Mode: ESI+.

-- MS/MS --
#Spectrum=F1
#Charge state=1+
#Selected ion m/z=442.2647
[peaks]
230.114 (999) (C9H16N3O4+)
213.087 (262) (C9H13N2O4+)
244.130 (225) (C10H18N3O4+)
133.060 (195) (C4H9N2O3+)
147.076 (165) (C5H11N2O3+)
185.164 (153) (C10H21N2O+)
86.096 (138) (C5H12N+)
169.132 (115) (C9H17N2O+)
197.128 (114) (C10H17N2O2+)
231.117 (112)
173.132 (104) (C13H17+)
227.101 (70)
130.050 (47) (C5H8NO3+)
155.116 (42)
ID: Likely formula C20H35N5O6 ([M+H]+, ion C20H36N5O6+). Confidence 0.95. tR 0.9 min.
Chance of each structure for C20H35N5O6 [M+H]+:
CCC(C)C(N)C(=O)NC(C(=O)N1CCCC1C(=O)NC(CC(N)=O)C(=O)O)C(C)C (in silico), p=0.08
CC(C)CC(N)C(=O)NC(C(=O)N1CCCC1C(=O)NC(CC(N)=O)C(=O)O)C(C)C (in silico), p=0.04
not listed, p=0.88

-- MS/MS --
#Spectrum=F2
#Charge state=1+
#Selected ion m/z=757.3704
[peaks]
757.372 (999) (precursor)
411.187 (697)
157.097 (631) (C7H13N2O2+)
185.092 (621) (C8H13N2O3+)
524.272 (613)
573.288 (282)
525.277 (213)
670.341 (193) (C29H48N7O11+ (loss of C3H5NO2))
282.141 (191)
638.318 (158)
227.101 (148)
437.241 (145)
340.187 (128)
496.276 (121)
ID: Likely formula C32H52N8O13 ([M+H]+, ion C32H53N8O13+). Confidence 0.97. tR 2.7 min.

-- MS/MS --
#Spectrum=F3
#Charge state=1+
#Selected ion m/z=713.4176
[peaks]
486.257 (999) (C21H36N5O8+)
226.121 (816)
713.415 (581) (precursor)
339.206 (239)
487.263 (224)
389.200 (200)
198.123 (170) (C9H16N3O2+)
217.116 (122)
502.250 (101) (C21H36N5O9+)
469.226 (85)
488.265 (84)
314.170 (75)
340.204 (68)
214.152 (67)
ID: Likely formula C32H56N8O10 ([M+H]+, ion C32H57N8O10+). Confidence 0.93. tR 2.7 min.
Chance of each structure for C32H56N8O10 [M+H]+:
CC(C)CC(NC(=O)C(CCC(N)=O)NC(=O)C1CCCN1C(=O)C(NC(=O)C(N)CCCCN)C(C)C)C(=O)NC(CCC(=O)O)C(=O)O (in silico), p=0.08
CCC(C)C(NC(=O)C(CCC(N)=O)NC(=O)C1CCCN1C(=O)C(NC(=O)C(N)CCCCN)C(C)C)C(=O)NC(CCC(=O)O)C(=O)O (in silico), p=0.03
not listed, p=0.89

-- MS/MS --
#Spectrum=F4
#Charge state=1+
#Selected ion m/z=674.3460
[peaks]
244.129 (999)
245.130 (120)
504.240 (115)
233.126 (105)
268.167 (88)
261.122 (80)
147.077 (74) (C5H11N2O3+)
217.120 (50)
407.192 (44)
314.169 (37)
672.353 (33)
215.139 (33)
429.231 (31)
262.126 (28)
ID: Likely formula C32H47N7O9 ([M+H]+, ion C32H48N7O9+). Confidence 0.93. tR 2.7 min.
Chance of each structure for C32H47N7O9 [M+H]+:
CC(N)C(=O)NC(C(=O)N1CCCC1C(=O)NC(Cc1ccc(O)cc1)C(=O)N1CCCC1C(=O)NC(CCC(N)=O)C(=O)O)C(C)C, p=0.51
not listed, p=0.49

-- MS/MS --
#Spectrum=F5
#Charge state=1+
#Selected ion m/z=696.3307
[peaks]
696.329 (999) (precursor)
230.114 (238)
568.272 (162)
651.311 (112) (C31H44N6NaO8+ (loss of CH3NO))
217.120 (92)
235.088 (76)
244.130 (75)
652.316 (71)
679.311 (71) (C32H44N6NaO9+ (loss of NH3))
372.183 (70)
212.142 (61)
266.112 (60)
622.033 (60)
146.025 (58)
ID: Likely formula C32H47N7O9 ([M+Na]+, ion C32H47N7NaO9+). This ion alone may not settle the call. Confidence 0.93. tR 2.8 min.

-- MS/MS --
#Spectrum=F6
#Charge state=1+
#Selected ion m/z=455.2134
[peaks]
181.098 (999) (C9H13N2O2+)
183.113 (648) (C9H15N2O2+)
209.092 (455) (C10H13N2O3+)
229.119 (425) (C10H17N2O4+)
102.054 (213) (C4H8NO2+)
118.087 (181) (C5H12NO2+)
110.072 (177) (C5H8N3+)
230.123 (134)
201.125 (132) (C9H17N2O3+)
277.095 (118)
191.081 (111) (C10H11N2O2+)
229.161 (107) (C16H21O+)
84.044 (103) (C4H6NO+)
183.150 (101) (C10H19N2O+)
ID: Ion formula C20H31N4O8+; adduct and structure open. Confidence 0.93. tR 2.8 min.

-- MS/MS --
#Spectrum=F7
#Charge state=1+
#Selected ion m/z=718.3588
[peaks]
199.109 (999) (C9H15N2O3+)
530.281 (866)
181.097 (390) (C9H13N2O2+)
294.183 (371)
369.172 (362)
441.235 (336)
312.195 (320)
531.290 (289)
244.130 (288)
482.260 (269)
332.181 (267)
387.189 (247)
472.276 (174)
216.133 (165) (C9H18N3O3+)
ID: Likely formula C30H51N7O13 ([M+H]+, ion C30H52N7O13+). Confidence 0.91. tR 2.8 min.

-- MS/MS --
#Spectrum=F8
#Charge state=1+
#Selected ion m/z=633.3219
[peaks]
245.113 (999)
233.164 (558) (C14H21N2O+)
261.160 (341) (C15H21N2O2+)
101.070 (264)
120.080 (262) (C8H10N+)
355.158 (201)
389.219 (197)
209.094 (192)
148.058 (163)
246.114 (103)
356.143 (95)
84.045 (91) (C4H6NO+)
234.168 (81)
242.149 (75) (C11H20N3O3+)
ID: Likely formula C30H44N6O9 ([M+H]+, ion C30H45N6O9+). Confidence 0.97. tR 3.0 min.
Chance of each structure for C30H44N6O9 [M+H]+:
CC(C)CC(NC(=O)C(N)Cc1ccccc1)C(=O)NC(CCC(N)=O)C(=O)N1CCCC1C(=O)NC(CCC(=O)O)C(=O)O (in silico), p=0.10
CCC(C)C(NC(=O)C(N)Cc1ccccc1)C(=O)NC(CCC(N)=O)C(=O)N1CCCC1C(=O)NC(CCC(=O)O)C(=O)O (in silico), p=0.03
not listed, p=0.87

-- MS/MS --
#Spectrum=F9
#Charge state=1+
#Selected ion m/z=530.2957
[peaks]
229.154 (999) (C11H21N2O3+)
155.085 (559) (C12H11+)
286.173 (461)
217.134 (453) (C13H17N2O+)
245.132 (364) (C19H17+)
120.082 (304) (C8H10N+)
183.152 (253)
230.155 (240)
383.236 (192)
127.085 (181)
116.073 (173)
287.177 (168)
141.099 (165)
226.120 (154) (C10H16N3O3+)
ID: Likely formula C27H39N5O6 ([M+H]+, ion C27H40N5O6+). Confidence 0.93. tR 3.5 min.
Chance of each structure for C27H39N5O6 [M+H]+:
CCC(C)C(NC(=O)C1CCCN1C(=O)CNC(=O)C1CCCN1C(=O)C(N)Cc1ccccc1)C(=O)O, p=0.30
CC(C)CC(NC(=O)C1CCCN1C(=O)CNC(=O)C1CCCN1C(=O)C(N)Cc1ccccc1)C(=O)O (in silico), p=0.07
not listed, p=0.63

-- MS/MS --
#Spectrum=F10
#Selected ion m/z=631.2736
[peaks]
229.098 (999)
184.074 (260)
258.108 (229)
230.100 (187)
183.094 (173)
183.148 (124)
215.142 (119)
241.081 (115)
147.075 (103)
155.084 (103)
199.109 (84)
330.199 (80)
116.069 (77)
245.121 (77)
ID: Unknown. tR 3.5 min.

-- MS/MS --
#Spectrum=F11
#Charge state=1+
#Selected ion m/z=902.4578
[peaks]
440.249 (999)
229.155 (450) (C11H21N2O3+)
902.463 (367) (precursor)
441.253 (241)
212.107 (186) (C14H14NO+)
350.135 (156)
230.158 (153)
463.216 (148)
435.223 (124)
428.222 (110)
674.316 (98)
423.238 (92)
184.110 (90)
230.124 (76) (C8H16N5O3+)
ID: Likely formula C42H63N9O13 ([M+H]+, ion C42H64N9O13+). Likely class: Peptidomimetics. Confidence 0.91. tR 3.6 min.
Chance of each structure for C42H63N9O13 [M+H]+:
CCC(C)C(NC(=O)C1CCCN1C(=O)C(CC(N)=O)NC(=O)C1CCCN1C(=O)C(NC(=O)C(CC(=O)O)NC(=O)C(CO)NC(=O)C(N)Cc1ccccc1)C(C)CC)C(=O)O, p=0.27
not listed, p=0.73

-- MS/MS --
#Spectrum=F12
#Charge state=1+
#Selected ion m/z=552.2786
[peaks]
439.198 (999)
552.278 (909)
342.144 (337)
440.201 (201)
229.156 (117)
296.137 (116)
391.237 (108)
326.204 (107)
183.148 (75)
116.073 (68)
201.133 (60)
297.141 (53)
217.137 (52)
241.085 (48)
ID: Likely formula C27H39N5O6 ([M+Na]+, ion C27H39N5NaO6+). Confidence 0.94. tR 3.7 min.
Chance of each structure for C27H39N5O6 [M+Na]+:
CCC(C)C(NC(=O)C1CCCN1C(=O)C(Cc1ccccc1)NC(=O)C1CCCN1C(=O)CN)C(=O)O, p=0.48
CC(C)CC(NC(=O)C1CCCN1C(=O)C(Cc1ccccc1)NC(=O)C1CCCN1C(=O)CN)C(=O)O, p=0.11
not listed, p=0.41

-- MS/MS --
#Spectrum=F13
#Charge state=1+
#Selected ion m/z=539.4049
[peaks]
468.346 (999) (C30H46NO3+ (loss of H9NO3))
337.252 (907) (C19H33N2O3+)
469.349 (417)
132.102 (376) (C6H14NO2+)
319.241 (346) (C19H31N2O2+)
209.132 (195) (C16H17+)
486.358 (152) (C30H48NO4+ (loss of 2 H2O + NH3))
214.144 (146) (C11H20NO3+)
338.257 (142)
227.142 (123) (C16H19O+)
227.177 (90)
199.147 (86) (C15H19+)
320.247 (81)
295.244 (67)
ID: C30H51NO6, [M+NH4]+: Ile-CA or an isomer (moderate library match). C12(C)CCC(O)CC1CC(O)C1C2CC(O)C2(C)C(C(C)CCC(=O)NC(C(=O)O)C(C)CC)CCC12. tR 5.5 min.

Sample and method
Mass spectrometer: maXis
Setting: bioreactor
Treatment: Leucochoic acid
Time: 24 h
Title: Bile Acid Bioreactor Samples
